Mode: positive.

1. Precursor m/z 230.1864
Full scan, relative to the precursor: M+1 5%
70.066|9 [C4H8N+] 72.082|20 [C4H10N+] 84.081|100 [C5H10N+] 86.097|14 [C5H12N+] 89.108|3 100.076|6 [C5H10NO+] 110.097|15 [C7H12N+] 130.086|11 [C6H12NO2+] 141.139|8 [C8H17N2+ loss of C3H7NO2] 142.086|23 [C7H12NO2+ loss of C4H12N2] 161.128|9 [C7H17N2O2+ loss of C4H7N] 187.144|5 [C9H19N2O2+ loss of C2H5N] 199.144|12 [C10H19N2O2+ loss of CH5N] 212.201|7 230.186|21 [C11H24N3O2+ (precursor)]
Assignment: The ion is C11H24N3O2+. (p = 0.95). Elutes at 109 s. Collision energy 30.

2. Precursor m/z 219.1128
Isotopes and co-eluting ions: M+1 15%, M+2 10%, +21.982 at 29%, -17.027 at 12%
72.081|4 82.946|28 90.977|9 132.081|6 [C9H10N+ loss of C3H5NO2] 152.079|4 159.092|9 [C10H11N2+ loss of C2H4O2] 160.039|16 [C9H6NO2+ loss of C3H9N] 160.076|46 [C10H10NO+ loss of C2H5NO] 174.055|5 [C10H8NO2+ loss of C2H7N] 184.105|3 188.071|100 [C11H10NO2+ loss of CH5N] 202.086|76 [C12H12NO2+ loss of NH3] 219.113|41 [C12H15N2O2+ (precursor)]
Assignment: The ion is C12H15N2O2+. (p = 1.00). Elutes at 115 s. Collision energy 30.

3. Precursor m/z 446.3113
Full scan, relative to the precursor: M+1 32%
60.082|8 [C3H10N+] 74.097|11 [C4H12N+] 85.102|9 [C6H13+] 88.113|18 [C5H14N+] 102.128|100 [C6H16N+]
Assignment: Level 4: C23H44NO7+. Elutes at 94 s. Collision energy 30.

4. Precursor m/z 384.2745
60.082|16 [C3H10N+] 74.097|24 [C4H12N+] 85.102|7 [C6H13+] 88.113|60 [C5H14N+] 102.128|100 [C6H16N+]
Assignment: Best ion formula, uncertain: C21H38NO5+. (p = 0.51). Elutes at 95 s. Collision energy 30.

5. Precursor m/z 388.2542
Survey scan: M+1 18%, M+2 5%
87.045|3 89.060|100 [C4H9O2+ (piece *CCOCCO)] 133.086|61 [C6H13O3+ (piece *CCOCCOCCO)] 177.112|12 [C8H17O4+ (piece *CCOCCOCCOCCO)]
Assignment: Best structure, with high confidence: Octaethylene glycol, OCCOCCOCCOCCOCCOCCOCCOCCO (C16H34O9, [M+NH4]+). Likely class: Organooxygen compounds. (p = 0.91). Elutes at 112 s. Collision energy 30.
Possible structures for C16H34O9 [M+NH4]+ (probability): Octaethylene glycol, OCCOCCOCCOCCOCCOCCOCCOCCO 0.91; other 0.09

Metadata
Species: Homo sapiens
Acquired on: Thermo Q Exactive Orbitrap
Material: pancreatic cancer cells
Extract: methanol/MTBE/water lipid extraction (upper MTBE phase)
Strain: MiaPaCa-2
Sample: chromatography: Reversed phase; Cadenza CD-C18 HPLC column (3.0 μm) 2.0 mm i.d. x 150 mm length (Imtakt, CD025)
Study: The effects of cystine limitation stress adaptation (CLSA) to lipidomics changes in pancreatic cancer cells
